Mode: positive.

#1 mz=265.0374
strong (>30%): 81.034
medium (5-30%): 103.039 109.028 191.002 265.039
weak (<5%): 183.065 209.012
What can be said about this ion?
Ion formula probably C9H13O7S+. tR 5.0 min.
Fragment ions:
  81.034 = C5H5O+ (C4H8O6S lost)
  103.039 = C4H7O3+ (C5H6O4S lost)
  109.028 = C6H5O2+ (C3H8O5S lost)
  183.065 = C9H11O4+ (H2O3S lost)
  191.002 = C6H7O5S+ (C3H6O2 lost)
  265.039 = C9H13O7S+ (precursor)

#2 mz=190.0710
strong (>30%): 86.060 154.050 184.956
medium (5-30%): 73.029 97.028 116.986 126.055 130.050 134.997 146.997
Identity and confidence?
Ion formula C7H12NO5+; adduct and structure open. tR 3.9 min.
Fragment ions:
  73.029 = C3H5O2+ (C4H7NO3 lost)
  86.060 = C4H8NO+ (C3H4O4 lost)
  97.028 = C5H5O2+ (C2H7NO3 lost)
  126.055 = C6H8NO2+ (CH2O2 + H2O lost)
  130.050 = C5H8NO3+ (C2H4O2 lost)
  154.050 = C7H8NO3+ (2 H2O lost)

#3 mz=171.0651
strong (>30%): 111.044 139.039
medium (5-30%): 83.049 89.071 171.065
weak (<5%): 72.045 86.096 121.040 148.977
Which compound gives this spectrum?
Ion C8H11O4+, likely [M+H]+ of C8H10O4; structure open. tR 7.5 min.
Fragment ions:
  83.049 = C5H7O+ (C3H4O3 lost)
  111.044 = C6H7O2+ (C2H4O2 lost)
  139.039 = C7H7O3+ (CH4O lost)
  171.065 = C8H11O4+ (precursor)

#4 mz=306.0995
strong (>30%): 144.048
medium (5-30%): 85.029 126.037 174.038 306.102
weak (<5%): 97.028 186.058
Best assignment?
Ion C12H20NO6S+, likely [M+H]+ of C12H19NO6S; structure open. tR 3.6 min.
Possible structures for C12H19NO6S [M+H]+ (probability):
  0.21 Cc1ncsc1CCOC1OC(CO)C(O)C(O)C1O (in silico)
  0.03 Cc1csc(CCOC2OC(CO)C(O)C(O)C2O)n1
  0.76 something else
Fragment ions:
  85.029 = C4H5O2+
  97.028 = C5H5O2+
  126.037 = C6H8NS+ (C6H12O6 lost)
  144.048 = C6H10NOS+ (C6H10O5 lost)
  306.102 = C12H20NO6S+ (precursor)

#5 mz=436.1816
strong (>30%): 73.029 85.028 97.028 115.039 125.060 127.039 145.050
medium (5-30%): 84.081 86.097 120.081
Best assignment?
Ion formula C18H30NO11+; adduct and structure open. Class: Organooxygen compounds. tR 8.1 min.
Fragment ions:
  73.029 = C3H5O2+
  85.028 = C4H5O2+
  97.028 = C5H5O2+
  115.039 = C5H7O3+
  125.060 = C7H9O2+
  127.039 = C6H7O3+
  145.050 = C6H9O4+

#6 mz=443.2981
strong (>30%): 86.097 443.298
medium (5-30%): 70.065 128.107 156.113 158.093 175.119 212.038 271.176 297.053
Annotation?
Ion C20H39N6O5+, likely [M+H]+ of C20H38N6O5; structure open. tR 8.0 min.
Fragment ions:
  70.065 = C4H8N+
  86.097 = C5H12N+
  128.107 = C7H14NO+
  156.113 = C7H14N3O+
  158.093 = C6H12N3O2+
  175.119 = C6H15N4O2+
  271.176 = C12H23N4O3+ (C8H16N2O2 lost)
  443.298 = C20H39N6O5+ (precursor)

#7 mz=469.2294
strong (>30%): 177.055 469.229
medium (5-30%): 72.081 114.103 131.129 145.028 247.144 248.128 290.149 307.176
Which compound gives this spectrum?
Ion C21H33N4O8+, likely [M+H]+ of C21H32N4O8; structure open. Class: Cinnamic acids and derivatives. tR 7.4 min.
Possible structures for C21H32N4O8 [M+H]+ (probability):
  0.16 COc1cc(C=CC(=O)NCCCCN=C(N)N)ccc1OC1OC(CO)C(O)C(O)C1O (in silico)
  0.84 something else
Fragment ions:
  72.081 = C4H10N+
  114.103 = C5H12N3+
  131.129 = C5H15N4+
  145.028 = C9H5O2+
  177.055 = C10H9O3+
  247.144 = C14H19N2O2+
  248.128 = C14H18NO3+
  290.149 = C15H20N3O3+ (C6H13NO5 lost)
  469.229 = C21H33N4O8+ (precursor)

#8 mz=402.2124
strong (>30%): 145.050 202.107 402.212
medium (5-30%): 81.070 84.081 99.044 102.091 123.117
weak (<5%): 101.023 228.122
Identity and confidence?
Ion C19H32NO8+, likely [M+H]+ of C19H31NO8; structure open. Class: Carboxylic acids and derivatives. tR 7.6 min.
Possible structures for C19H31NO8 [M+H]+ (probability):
  0.22 CC1(C)CC(OC(=O)CCC(=O)O)CC(C)(C)N1CCOC(=O)CCC(=O)O (in silico)
  0.78 something else
Fragment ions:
  81.070 = C6H9+
  84.081 = C5H10N+
  99.044 = C5H7O2+
  101.023 = C4H5O3+
  102.091 = C5H12NO+
  123.117 = C9H15+
  145.050 = C6H9O4+
  202.107 = C9H16NO4+
  228.122 = C11H18NO4+ (C8H14O4 lost)
  402.212 = C19H32NO8+ (precursor)

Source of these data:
Source: Solanum lycopersicum
Mass spectrometer: Q Exactive
Study design: Untargeted LC-MS profiling of tomato (Solanum lycopersicum) tissues, seedlings, soil and endophytic fungi (Ampelomyces, Penicillium). The design compares plant parts and seedling stages.
Method: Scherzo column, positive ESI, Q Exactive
Extract: methanol-water (1:1)
Time: 3 days post planting
Material: Seedling
Project: Tomato Endophyte Positive Mode
MassIVE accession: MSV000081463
